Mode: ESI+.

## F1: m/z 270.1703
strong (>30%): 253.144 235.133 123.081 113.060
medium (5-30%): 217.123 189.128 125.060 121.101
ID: The ion is C14H24NO4+. Estimated probability 1.00. Eluted at 363 s.
Annotated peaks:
- 113.060 C6H9O2+
- 125.060 C7H9O2+
- 189.128 C13H17O+ loss of CH7NO3
- 217.123 C14H17O2+ loss of 2 H2O + NH3
- 235.133 C14H19O3+ loss of H2O + NH3
- 253.144 C14H21O4+ loss of NH3

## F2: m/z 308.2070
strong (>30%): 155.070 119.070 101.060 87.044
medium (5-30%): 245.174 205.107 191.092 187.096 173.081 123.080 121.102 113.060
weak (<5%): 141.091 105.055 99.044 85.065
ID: Likely formula C14H26O6 ([M+NH4]+, ion C14H30NO6+). Estimated probability 0.98. Eluted at 367 s.
Annotated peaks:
- 85.065 C5H9O+
- 87.044 C4H7O2+
- 99.044 C5H7O2+
- 101.060 C5H9O2+
- 105.055 C4H9O3+
- 113.060 C6H9O2+
- 119.070 C5H11O3+
- 141.091 C8H13O2+
- 155.070 C8H11O3+
- 191.092 C8H15O5+
- 205.107 C9H17O5+
- 245.174 C13H25O4+ loss of CH5NO2

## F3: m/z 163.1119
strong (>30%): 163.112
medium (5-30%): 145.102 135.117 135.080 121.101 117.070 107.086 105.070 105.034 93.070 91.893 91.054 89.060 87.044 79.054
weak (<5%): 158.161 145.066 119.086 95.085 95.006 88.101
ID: The ion is C11H15O+. Possibly formed in the source. Estimated probability 1.00. Eluted at 372 s.
Annotated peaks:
- 79.054 C6H7+ loss of C5H8O
- 91.054 C7H7+ loss of C4H8O
- 93.070 C7H9+ loss of C4H6O
- 95.085 C7H11+ loss of C4H4O
- 105.034 C7H5O+ loss of C4H10
- 105.070 C8H9+ loss of C3H6O
- 107.086 C8H11+ loss of C3H4O
- 117.070 C9H9+ loss of C2H6O
- 119.086 C9H11+ loss of C2H4O
- 135.080 C9H11O+ loss of C2H4
- 135.117 C10H15+ loss of CO
- 145.102 C11H13+ loss of H2O
- 163.112 precursor

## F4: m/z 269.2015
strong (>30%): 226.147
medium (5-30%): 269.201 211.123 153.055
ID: Likely formula C18H24N2 ([M+H]+, ion C18H25N2+). Estimated probability 0.99. Eluted at 375 s.
Chance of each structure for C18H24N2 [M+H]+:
- 4-N-phenyl-1-N,4-N-di(propan-2-yl)benzene-1,4-diamine, CC(C)Nc1ccc(N(c2ccccc2)C(C)C)cc1: 0.22
- N-propan-2-yl-4-[4-(propan-2-ylamino)phenyl]aniline, CC(C)Nc1ccc(-c2ccc(NC(C)C)cc2)cc1: 0.03
- other: 0.75
Annotated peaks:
- 211.123 C14H15N2+ loss of C4H10
- 226.147 C15H18N2+•
- 269.201 precursor

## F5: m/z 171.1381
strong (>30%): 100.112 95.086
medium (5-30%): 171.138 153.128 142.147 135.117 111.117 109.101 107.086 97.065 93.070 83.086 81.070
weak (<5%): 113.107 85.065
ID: The ion is C10H19O2+. Possibly formed in the source. Estimated probability 1.00. Eluted at 376 s.
Annotated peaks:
- 81.070 C6H9+ loss of C4H10O2
- 83.086 C6H11+ loss of C4H8O2
- 85.065 C5H9O+ loss of C5H10O
- 93.070 C7H9+ loss of C3H10O2
- 95.086 C7H11+ loss of C3H8O2
- 97.065 C6H9O+ loss of C4H10O
- 107.086 C8H11+ loss of C2H8O2
- 109.101 C8H13+ loss of C2H6O2
- 111.117 C8H15+ loss of C2H4O2
- 135.117 C10H15+ loss of 2 H2O
- 153.128 C10H17O+ loss of H2O
- 171.138 precursor

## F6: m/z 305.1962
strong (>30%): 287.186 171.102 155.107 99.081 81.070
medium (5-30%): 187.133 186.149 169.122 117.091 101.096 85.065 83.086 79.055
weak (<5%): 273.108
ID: Likely formula C15H28O6 ([M+H]+, ion C15H29O6+). Estimated probability 0.86. Eluted at 378 s.
Annotated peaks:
- 79.055 C6H7+
- 81.070 C6H9+
- 83.086 C6H11+
- 85.065 C5H9O+
- 99.081 C6H11O+
- 101.096 C6H13O+
- 117.091 C6H13O2+
- 155.107 C9H15O2+
- 169.122 C10H17O2+
- 171.102 C9H15O3+
- 187.133 C10H19O3+
- 287.186 C15H27O5+ loss of H2O

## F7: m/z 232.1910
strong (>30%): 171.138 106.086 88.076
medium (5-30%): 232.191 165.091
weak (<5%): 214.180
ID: The ion is C12H26NO3+. Class: Fatty Acyls. Estimated probability 1.00. Eluted at 379 s.
Annotated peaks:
- 88.076 C4H10NO+
- 106.086 C4H12NO2+
- 171.138 C10H19O2+ loss of C2H7NO
- 214.180 C12H24NO2+ loss of H2O
- 232.191 precursor

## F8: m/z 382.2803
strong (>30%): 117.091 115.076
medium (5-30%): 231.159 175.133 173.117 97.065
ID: Likely formula C18H36O7 ([M+NH4]+, ion C18H40NO7+). Class: Organooxygen compounds. Estimated probability 0.99. Eluted at 379 s.
Chance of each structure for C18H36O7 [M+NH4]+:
- CC(O)COC(C)COC(C)COC(C)COC(C)COCC1CO1 (in silico): 0.07
- CC(O)COC(C)COCC(C)OCC(C)OCC1COC(C)(C)O1: 0.04
- CC(=O)COCC(C)OCC(C)OCC(C)OCC(C)OCC(C)O (in silico): 0.03
- other: 0.86
Annotated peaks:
- 97.065 C6H9O+
- 115.076 C6H11O2+
- 117.091 C6H13O2+
- 173.117 C9H17O3+
- 175.133 C9H19O3+

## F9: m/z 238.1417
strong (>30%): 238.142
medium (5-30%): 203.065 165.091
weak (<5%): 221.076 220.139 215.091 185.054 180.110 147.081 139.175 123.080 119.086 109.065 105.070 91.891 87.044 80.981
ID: Likely formula C11H21NO3 ([M+Na]+, ion C11H21NNaO3+). Class: Fatty Acyls. This ion alone may not settle the call. Estimated probability 0.93. Eluted at 384 s.
Annotated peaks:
- 87.044 C4H7O2+
- 105.070 C8H9+
- 109.065 C7H9O+
- 119.086 C9H11+
- 147.081 C10H11O+ loss of CH10NNaO2
- 165.091 C10H13O2+ loss of CH8NNaO
- 238.142 precursor

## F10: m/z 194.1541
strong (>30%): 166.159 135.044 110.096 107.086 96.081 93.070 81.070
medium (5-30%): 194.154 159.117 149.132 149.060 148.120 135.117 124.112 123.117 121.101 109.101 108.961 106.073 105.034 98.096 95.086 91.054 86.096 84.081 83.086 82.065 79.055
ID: The ion is C12H20NO+. Estimated probability 1.00. Eluted at 386 s.
Annotated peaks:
- 79.055 C6H7+
- 81.070 C6H9+
- 82.065 C5H8N+
- 83.086 C6H11+
- 84.081 C5H10N+
- 86.096 C5H12N+
- 91.054 C7H7+
- 93.070 C7H9+
- 95.086 C7H11+ loss of C5H9NO
- 96.081 C6H10N+ loss of C6H10O
- 98.096 C6H12N+ loss of C6H8O
- 105.034 C7H5O+ loss of C5H15N
- 107.086 C8H11+ loss of C4H9NO
- 109.101 C8H13+ loss of C4H7NO
- 110.096 C7H12N+ loss of C5H8O
- 123.117 C9H15+ loss of C3H5NO
- 124.112 C8H14N+ loss of C4H6O
- 135.117 C10H15+ loss of C2H5NO
- 149.132 C11H17+ loss of CH3NO
- 159.117 C12H15+ loss of H2O + NH3
- 166.159 C11H20N+ loss of CO
- 194.154 precursor

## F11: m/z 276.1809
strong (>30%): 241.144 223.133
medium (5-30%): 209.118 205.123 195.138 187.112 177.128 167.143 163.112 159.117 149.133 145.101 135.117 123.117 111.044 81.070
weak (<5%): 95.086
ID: Level 3: related to the [M+NH4]+ ion of 4-Oxododecanedioic acid, O=C(O)CCCCCCCC(=O)CCC(=O)O, with +CH2 (+14.0157 Da). So [M+NH4]+ of C13H22O5. Likely change: one more CH2 (methylated form or homolog). Treat the relationship as a lead only. Eluted at 390 s.
Annotated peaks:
- 95.086 C7H11+
- 111.044 C6H7O2+
- 123.117 C9H15+
- 135.117 C10H15+
- 145.101 C11H13+
- 149.133 C11H17+
- 159.117 C12H15+
- 163.112 C11H15O+
- 167.143 C11H19O+
- 177.128 C12H17O+ loss of CH9NO4
- 187.112 C13H15O+ loss of H11NO4
- 195.138 C12H19O2+ loss of CH7NO3
- 205.123 C13H17O2+ loss of H9NO3
- 209.118 C12H17O3+ loss of CH9NO2
- 223.133 C13H19O3+ loss of 2 H2O + NH3
- 241.144 C13H21O4+ loss of H2O + NH3

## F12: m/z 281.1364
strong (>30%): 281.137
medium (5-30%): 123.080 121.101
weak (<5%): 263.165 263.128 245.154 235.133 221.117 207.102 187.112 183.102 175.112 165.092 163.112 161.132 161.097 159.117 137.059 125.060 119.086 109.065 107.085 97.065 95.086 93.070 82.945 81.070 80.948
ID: The ion is C13H22NaO5+. This ion alone may not settle the call. Estimated probability 0.96. Eluted at 390 s.
Annotated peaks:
- 81.070 C6H9+
- 93.070 C7H9+
- 95.086 C7H11+
- 97.065 C6H9O+
- 107.085 C8H11+
- 109.065 C7H9O+
- 119.086 C9H11+
- 125.060 C7H9O2+
- 137.059 C8H9O2+
- 159.117 C12H15+
- 161.097 C11H13O+
- 161.132 C12H17+
- 163.112 C11H15O+
- 165.092 C10H13O2+
- 175.112 C12H15O+
- 183.102 C10H15O3+ loss of C3H7NaO2
- 187.112 C13H15O+ loss of H7NaO4
- 207.102 C12H15O3+ loss of CH7NaO2
- 221.117 C13H17O3+ loss of H5NaO2
- 281.137 precursor

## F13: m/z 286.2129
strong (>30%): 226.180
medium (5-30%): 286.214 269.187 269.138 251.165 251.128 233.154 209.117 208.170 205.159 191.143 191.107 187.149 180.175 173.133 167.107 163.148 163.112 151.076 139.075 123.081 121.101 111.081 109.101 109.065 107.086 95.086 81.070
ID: Likely formula C14H27N3O3 ([M+H]+, ion C14H28N3O3+). Estimated probability 0.84. Eluted at 402 s.
Annotated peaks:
- 81.070 C6H9+
- 95.086 C7H11+
- 107.086 C8H11+
- 109.065 C7H9O+
- 109.101 C8H13+
- 111.081 C7H11O+
- 139.075 C8H11O2+
- 151.076 C9H11O2+
- 163.112 C11H15O+
- 163.148 C12H19+
- 167.107 C10H15O2+
- 173.133 C13H17+
- 180.175 C12H22N+
- 191.143 C13H19O+ loss of CH9N3O2
- 208.170 C13H22NO+ loss of CH6N2O2
- 226.180 C13H24NO2+ loss of CH4N2O
- 286.214 precursor

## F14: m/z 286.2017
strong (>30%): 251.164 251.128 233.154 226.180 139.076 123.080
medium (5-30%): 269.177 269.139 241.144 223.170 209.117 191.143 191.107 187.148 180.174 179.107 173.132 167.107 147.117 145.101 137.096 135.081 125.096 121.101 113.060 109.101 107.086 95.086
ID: The ion is C15H28NO4+. Estimated probability 0.99. Eluted at 404 s.
Annotated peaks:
- 95.086 C7H11+
- 107.086 C8H11+
- 109.101 C8H13+
- 113.060 C6H9O2+
- 125.096 C8H13O+
- 135.081 C9H11O+
- 137.096 C9H13O+
- 139.076 C8H11O2+
- 145.101 C11H13+
- 147.117 C11H15+
- 167.107 C10H15O2+
- 173.132 C13H17+
- 180.174 C12H22N+
- 187.148 C14H19+ loss of CH9NO4
- 191.107 C12H15O2+ loss of C3H13NO2
- 191.143 C13H19O+ loss of C2H9NO3
- 209.117 C12H17O3+ loss of C3H11NO
- 223.170 C14H23O2+ loss of CH5NO2
- 226.180 C13H24NO2+ loss of C2H4O2
- 233.154 C15H21O2+ loss of 2 H2O + NH3
- 241.144 C13H21O4+ loss of C2H7N
- 251.164 C15H23O3+ loss of H2O + NH3

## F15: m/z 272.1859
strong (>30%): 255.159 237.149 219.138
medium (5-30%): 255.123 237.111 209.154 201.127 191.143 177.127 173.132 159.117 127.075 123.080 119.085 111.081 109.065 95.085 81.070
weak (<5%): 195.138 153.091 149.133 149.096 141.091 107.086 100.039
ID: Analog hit: Isolactarorufin | CC1(C)CC2C(C1)C(C)(O)C13CC1(COC3=O)C2O | [M+NH4]+ | delta -12.0000 | -C. That gives C14H22O4 ([M+NH4]+). The link is tentative. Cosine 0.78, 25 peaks. Eluted at 408 s.
Annotated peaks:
- 81.070 C6H9+
- 95.085 C7H11+
- 107.086 C8H11+
- 109.065 C7H9O+
- 119.085 C9H11+
- 149.096 C10H13O+
- 149.133 C11H17+
- 159.117 C12H15+
- 173.132 C13H17+ loss of CH9NO4
- 177.127 C12H17O+ loss of C2H9NO3
- 191.143 C13H19O+ loss of CH7NO3
- 201.127 C14H17O+ loss of H9NO3
- 209.154 C13H21O2+ loss of CH5NO2
- 219.138 C14H19O2+ loss of 2 H2O + NH3
- 237.149 C14H21O3+ loss of H2O + NH3
- 255.159 C14H23O4+ loss of NH3

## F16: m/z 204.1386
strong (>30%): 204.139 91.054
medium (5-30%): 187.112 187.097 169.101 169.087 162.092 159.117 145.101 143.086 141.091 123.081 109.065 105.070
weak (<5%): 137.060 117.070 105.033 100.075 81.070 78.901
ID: The ion is C13H18NO+. Estimated probability 1.00. Eluted at 413 s.
Annotated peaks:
- 81.070 C6H9+
- 91.054 C7H7+
- 100.075 C5H10NO+
- 105.033 C7H5O+ loss of C6H13N
- 105.070 C8H9+ loss of C5H9NO
- 109.065 C7H9O+ loss of C6H9N
- 117.070 C9H9+ loss of C4H9NO
- 143.086 C11H11+ loss of C2H7NO
- 145.101 C11H13+ loss of C2H5NO
- 159.117 C12H15+ loss of CH3NO
- 162.092 C10H12NO+ loss of C3H6
- 169.101 C13H13+ loss of H2O + NH3
- 187.112 C13H15O+ loss of NH3
- 204.139 precursor

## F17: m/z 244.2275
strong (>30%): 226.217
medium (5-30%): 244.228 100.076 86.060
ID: Likely formula C14H29NO2 ([M+H]+, ion C14H30NO2+). Estimated probability 0.83. Eluted at 421 s.
Annotated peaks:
- 86.060 C4H8NO+
- 100.076 C5H10NO+
- 226.217 C14H28NO+ loss of H2O
- 244.228 precursor

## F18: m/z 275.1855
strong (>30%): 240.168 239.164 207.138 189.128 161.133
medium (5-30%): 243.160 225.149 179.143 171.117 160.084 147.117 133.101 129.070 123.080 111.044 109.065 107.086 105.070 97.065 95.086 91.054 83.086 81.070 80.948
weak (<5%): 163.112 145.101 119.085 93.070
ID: Likely formula C14H26O5 ([M+H]+, ion C14H27O5+). Estimated probability 0.99. Eluted at 424 s.
Annotated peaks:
- 81.070 C6H9+
- 83.086 C6H11+
- 91.054 C7H7+
- 93.070 C7H9+
- 95.086 C7H11+
- 97.065 C6H9O+
- 105.070 C8H9+
- 107.086 C8H11+
- 109.065 C7H9O+
- 111.044 C6H7O2+
- 119.085 C9H11+
- 129.070 C10H9+
- 133.101 C10H13+
- 145.101 C11H13+
- 147.117 C11H15+
- 161.133 C12H17+
- 163.112 C11H15O+
- 171.117 C13H15+
- 179.143 C12H19O+ loss of C2H8O4
- 189.128 C13H17O+ loss of CH10O4
- 207.138 C13H19O2+ loss of CH8O3
- 225.149 C13H21O3+ loss of CH6O2
- 239.164 C14H23O3+ loss of 2 H2O
- 243.160 C13H23O4+ loss of CH4O

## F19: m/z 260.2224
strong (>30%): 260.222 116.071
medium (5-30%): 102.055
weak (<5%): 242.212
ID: Likely formula C14H29NO3 ([M+H]+, ion C14H30NO3+). Estimated probability 0.90. Eluted at 425 s.
Annotated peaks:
- 102.055 C4H8NO2+
- 116.071 C5H10NO2+
- 242.212 C14H28NO2+ loss of H2O
- 260.222 precursor

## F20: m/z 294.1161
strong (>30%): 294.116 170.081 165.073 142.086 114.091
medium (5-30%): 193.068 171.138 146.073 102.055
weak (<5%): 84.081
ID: Likely formula C15H19NO3S ([M+H]+, ion C15H20NO3S+). Estimated probability 0.95. Eluted at 426 s.
Annotated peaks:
- 84.081 C5H10N+
- 102.055 C4H8NO2+
- 114.091 C6H12NO+
- 142.086 C7H12NO2+
- 146.073 C10H10O+•
- 165.073 C10H13S+
- 170.081 C8H12NO3+
- 193.068 C11H13OS+
- 294.116 precursor

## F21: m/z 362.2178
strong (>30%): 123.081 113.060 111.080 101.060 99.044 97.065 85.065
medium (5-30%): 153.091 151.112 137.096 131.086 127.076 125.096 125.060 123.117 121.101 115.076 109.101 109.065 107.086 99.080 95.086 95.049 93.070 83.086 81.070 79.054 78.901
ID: Likely formula C17H28O7 ([M+NH4]+, ion C17H32NO7+). Estimated probability 0.83. Eluted at 428 s.
Annotated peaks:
- 79.054 C6H7+
- 81.070 C6H9+
- 83.086 C6H11+
- 85.065 C5H9O+
- 93.070 C7H9+
- 95.049 C6H7O+
- 95.086 C7H11+
- 97.065 C6H9O+
- 99.044 C5H7O2+
- 99.080 C6H11O+
- 101.060 C5H9O2+
- 107.086 C8H11+
- 109.065 C7H9O+
- 109.101 C8H13+
- 111.080 C7H11O+
- 113.060 C6H9O2+
- 115.076 C6H11O2+
- 123.117 C9H15+
- 125.060 C7H9O2+
- 125.096 C8H13O+
- 127.076 C7H11O2+
- 131.086 C10H11+
- 137.096 C9H13O+
- 151.112 C10H15O+
- 153.091 C9H13O2+

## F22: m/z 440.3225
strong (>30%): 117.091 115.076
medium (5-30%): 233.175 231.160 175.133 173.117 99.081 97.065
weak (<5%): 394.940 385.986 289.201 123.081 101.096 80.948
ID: Likely formula C21H42O8 ([M+NH4]+, ion C21H46NO8+). Class: Organooxygen compounds. Estimated probability 0.97. Eluted at 429 s.
Chance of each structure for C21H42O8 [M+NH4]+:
- CC(O)COC(C)COC(C)COC(C)COC(C)COC(C)COCC1CO1 (in silico): 0.13
- other: 0.87
Annotated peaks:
- 97.065 C6H9O+
- 99.081 C6H11O+
- 101.096 C6H13O+
- 115.076 C6H11O2+
- 117.091 C6H13O2+
- 173.117 C9H17O3+
- 175.133 C9H19O3+
- 231.160 C12H23O4+
- 233.175 C12H25O4+

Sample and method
Source given for the study: Ocean Environmental Samples
Instrument: Q Exactive
Method: Q Exactive LC-MS
Data set: 220420 PlumesBlooms EnvMetabOrbi
Accession: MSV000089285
